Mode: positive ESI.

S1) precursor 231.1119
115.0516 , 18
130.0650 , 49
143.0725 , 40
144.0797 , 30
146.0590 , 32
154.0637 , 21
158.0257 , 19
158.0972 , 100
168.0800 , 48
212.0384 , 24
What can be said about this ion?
Main product ions: 168.0800 C12H10N+, 158.0972 C11H12N+, 154.0637 C11H8N+, 146.0590 C9H8NO+, 144.0797 C10H10N+, 130.0650 C9H8N+. The ion is C13H15N2O2+. RT = 127 s

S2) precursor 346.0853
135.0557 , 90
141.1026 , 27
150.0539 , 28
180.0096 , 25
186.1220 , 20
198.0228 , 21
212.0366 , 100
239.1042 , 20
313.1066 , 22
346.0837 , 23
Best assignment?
Fragments: 212.0366 C9H10NO3S+, 198.0228 C8H8NO3S+, 180.0096 C8H6NO2S+, 150.0539 C8H8NO2+, 135.0557 C7H7N2O+. Ion C16H16N3O4S+, likely [M+H]+ of C16H15N3O4S; structure open. Likely class: Benzimidazoles. RT = 146 s.
Chance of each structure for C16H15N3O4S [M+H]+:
- COc1c(C(=O)O)cnc(CSc2nc3ccc(O)cc3[nH]2)c1C (in silico) 19%
- other 81%

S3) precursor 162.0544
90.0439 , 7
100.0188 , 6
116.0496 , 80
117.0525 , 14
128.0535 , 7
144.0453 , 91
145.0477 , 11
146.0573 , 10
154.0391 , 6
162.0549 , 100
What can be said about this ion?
Main product ions: 144.0453 C9H6NO+, 116.0496 C8H6N+. Ion C9H8NO2+, likely [M+H]+ of C9H7NO2; structure open. RT = 170 s.
Chance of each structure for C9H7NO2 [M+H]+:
- 2,8-Quinolinediol, O=c1ccc2cccc(O)c2[nH]1 7%
- 3-hydroxy-1H-quinolin-2-one, O=c1[nH]c2ccccc2cc1O 5%
- Quinoline-4,8-diol, Oc1ccnc2c(O)cccc12 4%
- other 84%

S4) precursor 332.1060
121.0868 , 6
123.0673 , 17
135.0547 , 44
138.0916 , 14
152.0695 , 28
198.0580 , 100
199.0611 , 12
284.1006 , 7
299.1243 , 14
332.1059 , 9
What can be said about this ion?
Main product ions: 198.0580 C9H12NO2S+, 152.0695 C8H10NO2+, 135.0547 C7H7N2O+. Ion C16H18N3O3S+, likely [M+H]+ of C16H17N3O3S; structure open. Likely class: Benzimidazoles. RT = 177 s.
Chance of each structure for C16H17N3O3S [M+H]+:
- COc1c(CO)cnc(CSc2nc3ccc(O)cc3[nH]2)c1C (in silico) 15%
- COc1c(C)cnc(CSc2nc3ccc(O)cc3[nH]2)c1OC 8%
- other 77%

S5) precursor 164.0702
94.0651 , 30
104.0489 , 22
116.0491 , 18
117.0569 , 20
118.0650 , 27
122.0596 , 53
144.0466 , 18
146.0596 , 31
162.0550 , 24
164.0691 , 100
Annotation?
Fragments: 146.0596 C9H8NO+, 122.0596 C7H8NO+, 118.0650 C8H8N+, 116.0491 C8H6N+, 104.0489 C7H6N+, 94.0651 C6H8N+. The ion is C9H10NO2+. RT = 190 s

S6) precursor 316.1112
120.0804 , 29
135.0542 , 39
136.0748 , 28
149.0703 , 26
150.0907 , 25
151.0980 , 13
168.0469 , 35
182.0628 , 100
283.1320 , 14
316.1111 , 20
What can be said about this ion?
Fragment formulas: 182.0628 C9H12NOS+, 168.0469 C8H10NOS+, 135.0542 C7H7N2O+. Ion C16H18N3O2S+, likely [M+H]+ of C16H17N3O2S; structure open. Likely class: Benzimidazoles. RT = 218 s.
Chance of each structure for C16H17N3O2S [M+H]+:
- 5-O-Desmethyl Omeprazole Sulfide, COc1c(C)cnc(CSc2nc3ccc(O)cc3[nH]2)c1C 48%
- Omeprazole 4-desmethylthioether, COc1ccc2nc(SCc3[nH]cc(C)c(=O)c3C)[nH]c2c1 8%
- other 44%

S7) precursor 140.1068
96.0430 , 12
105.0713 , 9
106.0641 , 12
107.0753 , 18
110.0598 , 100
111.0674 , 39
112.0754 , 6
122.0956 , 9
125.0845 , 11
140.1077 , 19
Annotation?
Fragment formulas: 110.0598 C6H8NO+, 106.0641 C7H8N+. Ion C8H14NO+, likely [M+H]+ of C8H13NO; structure open. RT = 218 s

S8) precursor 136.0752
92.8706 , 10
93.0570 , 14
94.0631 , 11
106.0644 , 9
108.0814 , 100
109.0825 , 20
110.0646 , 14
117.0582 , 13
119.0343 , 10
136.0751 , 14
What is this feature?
Assigned ions: 108.0814 C7H10N+, 106.0644 C7H8N+. The ion is C8H10NO+. RT = 219 s

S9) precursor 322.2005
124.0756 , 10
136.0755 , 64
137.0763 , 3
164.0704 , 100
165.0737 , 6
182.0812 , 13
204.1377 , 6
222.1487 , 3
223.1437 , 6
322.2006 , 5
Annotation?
The ion is C18H28NO4+. RT = 222 s

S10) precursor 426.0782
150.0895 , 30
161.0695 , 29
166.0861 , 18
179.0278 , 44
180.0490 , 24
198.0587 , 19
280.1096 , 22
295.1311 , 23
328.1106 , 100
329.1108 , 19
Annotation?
Main product ions: 329.1108 C17H17N2O5+, 328.1106 C17H18N3O2S+, 198.0587 C9H12NO2S+, 179.0278 C8H7N2OS+, 166.0861 C9H12NO2+, 161.0695 C9H9N2O+. Ion C17H20N3O6S2+, likely [M+H]+ of C17H19N3O6S2; structure open. Likely class: Benzimidazoles. RT = 235 s

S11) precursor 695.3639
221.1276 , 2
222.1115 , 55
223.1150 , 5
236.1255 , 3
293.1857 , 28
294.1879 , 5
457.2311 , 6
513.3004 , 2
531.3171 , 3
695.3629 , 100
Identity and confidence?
Main product ions: 293.1857 C16H25N2O3+, 222.1115 C12H16NO3+. Ion C37H51N4O9+, likely [M+H]+ of C37H50N4O9; structure open. Likely class: Phenols. RT = 237 s.
Chance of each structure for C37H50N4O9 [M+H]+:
- NCCCN(CCCCN(CCCNC(=O)CCc1ccc(O)c(O)c1)C(=O)CCc1ccc(O)c(O)c1)C(=O)CCc1ccc(O)c(O)c1 19%
- O=C(CCc1ccc(O)c(O)c1)NCCCNCCCCN(CCCNC(=O)CCc1ccc(O)c(O)c1)C(=O)CCc1ccc(O)c(O)c1 (in silico) 19%
- other 62%

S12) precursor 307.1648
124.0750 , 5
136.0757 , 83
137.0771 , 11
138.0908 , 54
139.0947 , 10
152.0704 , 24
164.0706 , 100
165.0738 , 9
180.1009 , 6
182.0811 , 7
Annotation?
Assigned ions: 164.0706 C9H10NO2+, 136.0757 C8H10NO+. The ion is C16H23N2O4+. RT = 239 s

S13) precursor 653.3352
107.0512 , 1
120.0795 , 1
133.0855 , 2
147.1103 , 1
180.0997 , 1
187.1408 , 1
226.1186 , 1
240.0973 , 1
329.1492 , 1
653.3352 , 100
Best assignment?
Level 4: C36H41FN8O3 | [M+H]+. RT = 242 s

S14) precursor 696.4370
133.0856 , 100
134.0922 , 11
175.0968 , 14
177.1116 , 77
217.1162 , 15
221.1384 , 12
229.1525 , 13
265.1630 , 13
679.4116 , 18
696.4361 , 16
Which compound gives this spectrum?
Fragment formulas: 679.4116 C30H63O16+, 265.1630 C12H25O6+, 221.1384 C10H21O5+, 177.1116 C8H17O4+, 175.0968 C8H15O4+, 133.0856 C6H13O3+. [M+NH4]+ of C30H62O16: HO-PEG15-OH, OCCOCCOCCOCCOCCOCCOCCOCCOCCOCCOCCOCCOCCOCCOCCO. Likely class: Organooxygen compounds. RT = 258 s.
Chance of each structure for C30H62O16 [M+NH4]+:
- HO-PEG15-OH, OCCOCCOCCOCCOCCOCCOCCOCCOCCOCCOCCOCCOCCOCCOCCO 93%
- other 7%

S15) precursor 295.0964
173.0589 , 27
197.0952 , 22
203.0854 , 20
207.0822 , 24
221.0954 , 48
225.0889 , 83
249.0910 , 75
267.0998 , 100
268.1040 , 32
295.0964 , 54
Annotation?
Main product ions: 267.0998 C17H15O3+, 225.0889 C15H13O2+. The ion is C18H15O4+. RT = 280 s

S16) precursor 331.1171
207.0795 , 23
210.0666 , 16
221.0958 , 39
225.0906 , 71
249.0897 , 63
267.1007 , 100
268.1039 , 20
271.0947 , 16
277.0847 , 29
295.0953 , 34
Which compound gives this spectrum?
Peaks explained: 267.1007 C17H15O3+, 225.0906 C15H13O2+. Ion C18H19O6+, likely [M+H]+ of C18H18O6; structure open. RT = 281 s

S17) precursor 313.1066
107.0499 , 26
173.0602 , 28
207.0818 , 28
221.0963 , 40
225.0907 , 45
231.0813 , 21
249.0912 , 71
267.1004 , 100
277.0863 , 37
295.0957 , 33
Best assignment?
Fragments: 267.1004 C17H15O3+, 249.0912 C17H13O2+, 225.0907 C15H13O2+. The ion is C18H17O5+. RT = 282 s

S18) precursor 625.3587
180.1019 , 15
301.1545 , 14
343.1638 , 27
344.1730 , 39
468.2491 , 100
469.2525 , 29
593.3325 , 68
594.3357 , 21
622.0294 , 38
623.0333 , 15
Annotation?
Main product ions: 593.3325 C33H45N4O6+, 343.1638 C19H23N2O4+. Ion C34H49N4O7+, likely [M+H]+ of C34H48N4O7; structure open. Likely class: Tetrapyrroles and derivatives. RT = 321 s

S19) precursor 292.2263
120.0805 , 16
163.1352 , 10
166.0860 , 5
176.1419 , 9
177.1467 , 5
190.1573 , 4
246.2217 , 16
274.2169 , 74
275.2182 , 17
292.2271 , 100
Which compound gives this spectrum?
Assigned ions: 274.2169 C18H28NO+, 246.2217 C17H28N+, 176.1419 C12H18N+, 120.0805 C8H10N+. Ion C18H30NO2+, likely [M+H]+ of C18H29NO2; structure open. RT = 327 s

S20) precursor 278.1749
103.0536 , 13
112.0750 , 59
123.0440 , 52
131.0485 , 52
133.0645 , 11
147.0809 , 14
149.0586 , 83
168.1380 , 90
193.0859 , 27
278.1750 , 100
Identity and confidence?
Main product ions: 168.1380 C10H18NO+, 149.0586 C9H9O2+, 112.0750 C6H10NO+. Ion C16H24NO3+, likely [M+H]+ of C16H23NO3; structure open. RT = 334 s.
Chance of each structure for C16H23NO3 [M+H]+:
- O=C(CCCCc1ccc(O)c(O)c1)N1CCCCC1 44%
- other 56%

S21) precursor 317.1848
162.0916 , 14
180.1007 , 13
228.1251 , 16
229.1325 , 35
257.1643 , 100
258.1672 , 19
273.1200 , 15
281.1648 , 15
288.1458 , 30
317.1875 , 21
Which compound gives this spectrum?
Fragments: 281.1648 C18H21N2O+, 257.1643 C16H21N2O+, 229.1325 C14H17N2O+. Ion C18H25N2O3+, likely [M+H]+ of C18H24N2O3; structure open. RT = 405 s

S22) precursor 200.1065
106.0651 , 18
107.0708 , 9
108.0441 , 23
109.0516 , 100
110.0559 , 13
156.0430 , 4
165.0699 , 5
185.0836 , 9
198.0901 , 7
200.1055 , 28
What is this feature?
Fragments: 165.0699 C13H9+, 156.0430 C10H6NO+, 108.0441 C6H6NO+, 106.0651 C7H8N+. Ion C13H14NO+, likely [M+H]+ of C13H13NO; structure open. Likely class: Benzene and substituted derivatives. RT = 412 s

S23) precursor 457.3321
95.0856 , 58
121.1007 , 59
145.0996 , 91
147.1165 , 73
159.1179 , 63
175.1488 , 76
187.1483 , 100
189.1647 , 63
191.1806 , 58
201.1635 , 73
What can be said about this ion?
Fragments: 187.1483 C14H19+, 175.1488 C13H19+, 147.1165 C11H15+, 145.0996 C11H13+. The ion is C29H45O4+. RT = 489 s

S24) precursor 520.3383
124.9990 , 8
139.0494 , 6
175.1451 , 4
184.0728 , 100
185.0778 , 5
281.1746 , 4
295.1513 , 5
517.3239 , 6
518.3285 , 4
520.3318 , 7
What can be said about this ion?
Fragment formulas: 281.1746 C16H25O4+, 184.0728 C5H15NO4P+, 124.9990 C2H6O4P+. Ion C26H51NO7P+, likely [M+H]+ of C26H50NO7P; structure open. Likely class: Glycerophospholipids. RT = 520 s

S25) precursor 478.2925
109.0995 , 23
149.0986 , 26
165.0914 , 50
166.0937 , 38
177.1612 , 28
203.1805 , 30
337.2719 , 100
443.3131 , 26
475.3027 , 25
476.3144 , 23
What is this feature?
Fragment formulas: 337.2719 C21H37O3+, 203.1805 C15H23+, 165.0914 C10H13O2+, 109.0995 C8H13+. Fragments are those of a lysophosphatidylethanolamine. Mass fits LPE 18:2, C23H44NO7P, as [M+H]+. RT = 525 s

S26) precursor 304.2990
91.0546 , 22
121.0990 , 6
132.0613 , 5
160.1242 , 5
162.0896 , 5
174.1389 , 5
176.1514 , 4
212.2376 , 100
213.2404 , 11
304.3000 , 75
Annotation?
Fragment formulas: 212.2376 C14H30N+, 91.0546 C7H7+. The ion is C21H38N+. Likely class: Benzene and substituted derivatives. RT = 529 s

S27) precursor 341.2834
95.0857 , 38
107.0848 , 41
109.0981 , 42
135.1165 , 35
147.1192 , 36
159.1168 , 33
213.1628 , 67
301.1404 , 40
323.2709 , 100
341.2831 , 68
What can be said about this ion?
Peaks explained: 323.2709 C24H35+, 213.1628 C16H21+, 107.0848 C8H11+, 95.0857 C7H11+. The ion is C24H37O+. Likely class: Steroids and steroid derivatives. RT = 596 s

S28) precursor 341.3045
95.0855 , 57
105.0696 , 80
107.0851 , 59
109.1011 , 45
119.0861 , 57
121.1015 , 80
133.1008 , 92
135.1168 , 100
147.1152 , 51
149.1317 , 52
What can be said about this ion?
Fragments: 135.1168 C10H15+, 133.1008 C10H13+, 105.0696 C8H9+. Ion C21H41O3+, likely [M+H]+ of C21H40O3; structure open. RT = 629 s

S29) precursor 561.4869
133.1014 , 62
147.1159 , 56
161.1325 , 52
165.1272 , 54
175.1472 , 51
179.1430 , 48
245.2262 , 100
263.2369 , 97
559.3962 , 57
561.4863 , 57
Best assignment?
Assigned ions: 263.2369 C18H31O+, 245.2262 C18H29+. The ion is C36H65O4+. Likely class: Fatty Acyls. RT = 709 s

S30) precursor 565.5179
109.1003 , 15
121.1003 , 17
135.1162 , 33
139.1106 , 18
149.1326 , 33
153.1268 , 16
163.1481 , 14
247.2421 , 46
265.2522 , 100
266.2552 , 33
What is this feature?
Fragment formulas: 265.2522 C18H33O+, 247.2421 C18H31+, 149.1326 C11H17+, 135.1162 C10H15+. The ion is C36H69O4+. Likely class: Fatty Acyls. RT = 751 s

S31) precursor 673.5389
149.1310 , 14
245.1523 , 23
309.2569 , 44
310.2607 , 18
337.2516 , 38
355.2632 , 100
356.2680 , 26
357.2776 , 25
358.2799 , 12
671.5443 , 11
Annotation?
Fragment formulas: 357.2776 C24H37O2+, 355.2632 C24H35O2+, 337.2516 C24H33O+, 309.2569 C23H33+. Ion C42H73O6+, likely [M+H]+ of C42H72O6; structure open. Likely class: Steroids and steroid derivatives. RT = 829 s.
Chance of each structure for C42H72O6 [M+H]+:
- CCCCCCC(O)CCCCCCCCCCC(=O)OC1CCC2(C)C(CCC3C2CC(=O)C2(C)C(C(C)CCC(=O)O)CCC32)C1 (in silico) 9%
- CCCCCCCCC=CCCCCCCCC(=O)OC1CCC2(C)C(C1)CC(O)C1C2CC(O)C2(C)C(C(C)CCC(=O)O)CCC12 7%
- other 84%

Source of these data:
Listed for the study as a whole: Homo sapiens, Rattus norvegicus
MS platform: maXis
Preparation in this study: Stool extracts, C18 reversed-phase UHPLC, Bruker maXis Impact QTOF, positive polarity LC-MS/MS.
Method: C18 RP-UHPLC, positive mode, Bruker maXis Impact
Material: stool
Study: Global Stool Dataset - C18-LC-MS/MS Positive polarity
Keywords: Stool
Repository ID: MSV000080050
